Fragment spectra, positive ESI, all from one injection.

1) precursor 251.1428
91.055:9[C7H7+] 93.070:7[C7H9+] 105.070:11[C8H9+] 121.065:47[C8H9O+] 128.062:7[C10H8+•] 129.070:6[C10H9+] 143.086:18[C11H11+] 159.080:7[C11H11O+ (C7H8 lost)] 171.080:8[C12H11O+ (C6H8 lost)] 181.101:10[C14H13+ (C4H6O lost)] 195.081:10[C14H11O+ (C4H8 lost)] 195.117:7[C15H15+ (C3H4O lost)] 209.096:29[C15H13O+ (C3H6 lost)] 209.132:8[C16H17+ (C2H2O lost)] 210.105:6[C15H14O+•] 218.109:10[C17H14+•] 222.104:8[C16H14O+•] 223.112:11[C16H15O+ (C2H4 lost)] 223.148:11[C17H19+ (CO lost)] 233.132:11 236.119:13[C17H16O+•] 251.143:100[C18H19O+ precursor]
Annotation: Composition C18H19O+; not identified further. Possibly formed in the source. It comes off at 274 s.

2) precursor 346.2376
69.071:10[C5H9+] 70.066:39[C4H8N+] 91.054:10[C7H7+] 105.071:14[C8H9+] 119.086:9[C9H11+] 129.070:7[C10H9+] 131.086:22[C10H11+] 133.101:21[C10H13+] 143.085:9[C11H11+] 145.102:15[C11H13+] 155.086:15[C12H11+] 157.102:64[C12H13+] 159.082:9[C11H11O+] 169.101:7[C13H13+] 171.117:9[C13H15+] 173.096:8[C12H13O+] 173.133:31[C13H17+] 190.160:7[C13H20N+] 197.132:28[C15H17+] 215.143:100[C15H19O+] 232.112:12 232.170:9[C15H22NO+]
Annotation: Composition C21H32NO3+; not identified further. It comes off at 246 s.

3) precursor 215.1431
69.034:70[C4H5O+] 74.097:24 81.070:10[C6H9+] 105.070:20[C8H9+] 119.086:12[C9H11+ (C6H8O lost)] 129.070:9[C10H9+ (C5H10O lost)] 131.085:15[C10H11+ (C5H8O lost)] 133.101:16[C10H13+ (C5H6O lost)] 143.085:10[C11H11+ (C4H8O lost)] 145.101:33[C11H13+ (C4H6O lost)] 155.085:10[C12H11+ (C3H8O lost)] 157.102:30[C12H13+ (C3H6O lost)] 159.080:7[C11H11O+ (C4H8 lost)] 159.117:23[C12H15+ (C3H4O lost)] 169.101:7[C13H13+ (C2H6O lost)] 171.116:8[C13H15+ (C2H4O lost)] 173.096:20[C12H13O+ (C3H6 lost)] 173.132:11[C13H17+ (C2H2O lost)] 182.109:8[C14H14+•] 187.149:17[C14H19+ (CO lost)] 197.132:24[C15H17+ (H2O lost)] 215.143:100[C15H19O+ precursor]
Annotation: Composition C15H19O+; not identified further. Co-elutes with scan 2, which gives this ion as a fragment: possibly formed in the source. It comes off at 245 s.

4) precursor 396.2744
56.050:20[C3H6N+] 67.055:16[C5H7+] 74.061:78[C3H8NO+] 81.071:17[C6H9+] 93.070:16[C7H9+] 95.050:12[C6H7O+] 102.055:52[C4H8NO2+] 105.070:11[C8H9+] 107.086:10[C8H11+] 109.102:10[C8H13+] 119.086:12[C9H11+] 120.066:100[C4H10NO3+] 136.112:9 145.102:16[C11H13+] 159.117:9[C12H15+] 182.118:25 187.113:13 208.134:13[C12H18NO2+] 218.856:15 226.144:10 277.216:10[C18H29O2+] 378.264:12[C22H36NO4+ (H2O lost)]
Annotation: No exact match. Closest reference: FA 18:3 amide of threonine ([M+H]+ 380.2795), shifted by +15.9949 (+O). Formula C22H37NO5, [M+H]+. The formula is firmer than the structure. It comes off at 269 s.

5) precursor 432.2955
56.050:14[C3H6N+] 70.066:4 74.061:51[C3H8NO+] 81.070:5[C6H9+] 95.086:6[C7H11+] 102.055:34[C4H8NO2+] 119.086:5 120.066:100[C4H10NO3+] 221.925:6 277.216:11 378.263:8
Annotation: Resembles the [M+H]+ spectrum of 3-hydroxyhexadecanoyl threonine (CCCCCCCCCCCCCC(O)CC(=O)NC(C(=O)O)C(C)O, m/z 374.2901); the precursor differs by +C2H2O2. So [M+H]+ of C22H41NO7. The scaffold is a hypothesis. It comes off at 251 s.

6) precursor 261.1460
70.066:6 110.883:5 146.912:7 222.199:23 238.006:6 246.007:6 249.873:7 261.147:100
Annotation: Unknown. It comes off at 265 s.

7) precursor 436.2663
57.989:3 91.055:3[C7H7+] 105.070:5[C8H9+] 111.044:3[C6H7O2+] 121.064:3[C8H9O+] 142.048:9[C4H9NNaO3+] 157.101:3[C12H13+] 159.080:3[C11H11O+] 164.107:4[C10H14NO+] 182.118:11[C10H16NO2+] 258.882:3 317.209:16[C18H30NaO3+] 335.220:20[C18H32NaO4+] 374.266:57 418.259:14 436.267:100[C22H39NNaO6+ precursor]
Annotation: Likely formula C22H39NO6 ([M+Na]+, ion C22H39NNaO6+). It comes off at 267 s.

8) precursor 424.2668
119.086:4[C9H11+] 128.032:10[C3H7NNaO3+] 136.112:4[C9H14N+] 143.086:4[C11H11+] 182.118:9[C10H16NO2+] 319.224:19 337.234:13 362.265:12 379.184:4 406.257:30[C21H37NNaO5+ (H2O lost)] 424.266:100[C21H39NNaO6+ precursor]
Annotation: Likely formula C21H39NO6 ([M+Na]+, ion C21H39NNaO6+). It comes off at 267 s.
Possible structures for C21H39NO6 [M+Na]+ (probability): O=C(O)CCCCCCCCCCCCCCCCC(=O)NC(CO)C(=O)O (in silico): 11% | O=C(CCCCCCCC1OC1CCCCCCCCO)NC(CO)C(=O)O (in silico): 4% | none of these: 85%

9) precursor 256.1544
56.050:15[C3H6N+] 58.066:5[C3H8N+] 67.055:26[C5H7+] 69.071:6[C5H9+] 74.061:30[C3H8NO+] 81.070:5[C6H9+] 83.086:6[C6H11+] 102.055:26[C4H8NO2+] 109.102:36[C8H13+] 130.050:9[C5H8NO3+] 137.096:8[C9H13O+] 173.117:8[C9H17O3+ (C4H5NO lost)] 182.096:21 182.129:4 210.091:7 210.149:97[C12H20NO2+ (CH2O2 lost)] 228.102:13 228.159:12 256.155:100[C13H22NO4+ precursor]
Annotation: Composition C13H22NO4+; not identified further. It comes off at 269 s.

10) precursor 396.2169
74.061:43[C3H8NO+] 81.070:23[C6H9+] 93.070:39[C7H9+] 95.049:33[C6H7O+] 102.055:41[C4H8NO2+] 105.070:29[C8H9+] 107.086:24[C8H11+] 119.086:41[C9H11+] 120.066:57[C4H10NO3+] 121.065:19[C8H9O+] 122.060:31[C7H8NO+] 131.085:23[C10H11+] 136.112:36[C9H14N+] 143.085:19[C11H11+] 145.101:46[C11H13+] 157.101:24[C12H13+] 159.117:37[C12H15+] 162.091:22[C10H12NO+] 169.101:48[C13H13+] 182.118:100[C10H16NO2+] 187.112:56[C13H15O+] 396.218:36[C24H30NO4+ precursor]
Annotation: Composition C24H30NO4+; not identified further. It comes off at 264 s.

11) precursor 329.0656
169.066:11[C12H9O+] 177.018:6[C9H5O4+] 197.060:27[C13H9O2+] 221.113:8 225.053:5 227.070:6[C14H11O3+] 253.048:4 255.065:13[C15H11O4+ (C2H2O3 lost)] 283.060:100[C16H11O5+ (CH2O2 lost)] 296.031:26 311.056:15[C17H11O6+ (H2O lost)]
Annotation: Likely formula C17H12O7 ([M+H]+, ion C17H13O7+). It comes off at 249 s.

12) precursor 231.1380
143.085:9[C11H11+ (C4H8O2 lost)] 157.101:15[C12H13+ (C3H6O2 lost)] 165.069:11[C13H9+ (C2H10O2 lost)] 167.085:29[C13H11+ (C2H8O2 lost)] 169.101:16[C13H13+ (C2H6O2 lost)] 180.094:18[C14H12+•] 185.096:6[C13H13O+ (C2H6O lost)] 185.132:5[C14H17+ (CH2O2 lost)] 195.117:100[C15H15+ (2 H2O lost)] 213.128:20[C15H17O+ (H2O lost)] 231.139:15[C15H19O2+ precursor]
Annotation: Composition C15H19O2+; not identified further. It comes off at 265 s.

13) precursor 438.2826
142.047:11[C4H9NNaO3+] 145.101:3[C11H13+] 182.118:3[C10H16NO2+] 319.224:13[C18H32NaO3+] 337.235:12[C18H34NaO4+] 376.282:50[C21H39NNaO3+ (CH2O3 lost)] 394.256:3[C20H37NNaO5+ (C2H4O lost)] 420.272:15[C22H39NNaO5+ (H2O lost)] 438.283:100[C22H41NNaO6+ precursor]
Annotation: Likely formula C22H41NO6 ([M+Na]+, ion C22H41NNaO6+). It comes off at 273 s.
Possible structures for C22H41NO6 [M+Na]+ (probability): CC(O)C(NC(=O)CCCCCCCC1OC1CCCCCCCCO)C(=O)O (in silico): 7% | CC(O)C(NC(=O)CCCCCCCCCCCCCCCCC(=O)O)C(=O)O (in silico): 6% | none of these: 87%

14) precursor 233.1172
68.998:21[C3HO2+] 83.049:4[C5H7O+] 91.055:13[C7H7+] 105.070:8[C8H9+] 111.044:100[C6H7O2+] 117.070:5[C9H9+] 119.086:7[C9H11+] 129.070:9[C10H9+] 141.070:5[C11H9+ (C3H8O3 lost)] 143.085:8[C11H11+ (C3H6O3 lost)] 155.049:8[C11H7O+ (C3H10O2 lost)] 169.101:15[C13H13+ (CH2O2 + H2O lost)] 187.111:7[C13H15O+ (CH2O2 lost)] 215.105:4 233.116:21[C14H17O3+ precursor]
Annotation: Composition C14H17O3+; not identified further. It comes off at 255 s.

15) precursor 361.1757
91.055:5[C7H7+] 114.055:5[C5H8NO2+] 120.081:6[C8H10N+] 168.102:18[C9H14NO2+] 198.092:5[C13H12NO+] 216.102:100[C13H14NO2+] 217.862:15 244.097:52[C14H14NO3+] 315.171:4[C18H23N2O3+ (CH2O2 lost)]
Annotation: Best formula C19H24N2O5 as [M+H]+; not identified further. It comes off at 245 s.

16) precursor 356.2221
68.050:9[C4H6N+] 69.070:13[C5H9+] 70.066:27[C4H8N+] 82.066:12[C5H8N+] 95.050:22[C6H7O+] 105.070:15[C8H9+] 129.070:9[C10H9+] 143.085:15[C11H11+] 155.085:21[C12H11+] 169.101:22[C13H13+] 182.109:9 183.080:9[C13H11O+] 192.093:12[C15H12+•] 195.080:8[C14H11O+] 197.096:13[C14H13O+] 197.132:24[C15H17+] 207.117:28[C16H15+] 210.104:20[C15H14O+•] 213.128:14[C15H17O+] 225.128:100[C16H17O+] 242.154:10[C16H20NO+] 356.222:26[C22H30NO3+ precursor]
Annotation: Composition C22H30NO3+; not identified further. It comes off at 249 s.

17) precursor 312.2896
57.071:13[C4H9+] 61.917:6 74.097:100[C4H12N+] 219.125:54 220.023:6
Annotation: Composition C19H38NO2+; not identified further. It comes off at 268 s.

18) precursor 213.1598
55.055:7[C4H7+] 57.070:7[C4H9+] 59.050:60[C3H7O+] 69.070:23[C5H9+] 82.066:4[C5H8N+] 83.074:6 86.097:100[C5H12N+] 88.076:5[C4H10NO+] 100.076:54[C5H10NO+] 145.098:23[C6H13N2O2+ (C5H8 lost)] 146.081:30 157.097:30[C7H13N2O2+ (C4H8 lost)] 213.161:26[C11H21N2O2+ precursor]
Annotation: Composition C11H21N2O2+; not identified further. It comes off at 248 s.

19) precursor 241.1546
55.055:4[C4H7+] 59.050:55[C3H7O+] 69.070:26[C5H9+] 82.066:8[C5H8N+] 86.097:81[C5H12N+] 100.076:9[C5H10NO+] 145.097:23[C6H13N2O2+ (C6H8O lost)] 146.081:20[C6H12NO3+ (C6H9N lost)] 157.097:47[C7H13N2O2+ (C5H8O lost)] 181.101:4 213.136:5 213.160:100[C11H21N2O2+ (CO lost)]
Annotation: Composition C12H21N2O3+; not identified further. Likely class: Carboxylic acids and derivatives. It comes off at 251 s.
Possible structures for C12H22N2O4 [M+H-H2O]+ (probability): CC(C)CC(=NO)C(=O)NC(CC(C)C)C(=O)O: 26% | none of these: 74%

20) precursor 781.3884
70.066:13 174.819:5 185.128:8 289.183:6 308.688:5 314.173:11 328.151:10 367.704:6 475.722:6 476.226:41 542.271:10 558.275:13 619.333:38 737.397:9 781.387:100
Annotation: Not annotated. It comes off at 258 s.

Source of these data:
Listed for the study as a whole: Botrytis cinerea, Bacillus subtilis
Acquired on: Q Exactive HF
Preparation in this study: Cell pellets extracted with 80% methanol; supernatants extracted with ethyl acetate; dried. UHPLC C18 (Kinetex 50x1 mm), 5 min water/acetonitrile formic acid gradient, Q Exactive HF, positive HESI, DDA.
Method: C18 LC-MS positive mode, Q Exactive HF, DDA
Study: Botrytis-Bacillus - Interaction
Keywords: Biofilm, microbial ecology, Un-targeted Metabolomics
